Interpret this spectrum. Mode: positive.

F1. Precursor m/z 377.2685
strong (>30%): 69.0702 [C5H9+] 157.1011 [C12H13+] 159.1167 [C12H15+]
medium (5-30%): 81.0700 [C6H9+] 93.0699 [C7H9+] 95.0854 [C7H11+] 107.0855 [C8H11+] 149.1324 [C11H17+] 171.1167 [C13H15+] 377.2708 [C23H37O4+ (precursor)]
Assignment: Ion formula probably C23H37O4+. (p = 0.70). Observed at 6.0 min.

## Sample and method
Source given for the study: environmental samples
Instrument: Q Exactive
This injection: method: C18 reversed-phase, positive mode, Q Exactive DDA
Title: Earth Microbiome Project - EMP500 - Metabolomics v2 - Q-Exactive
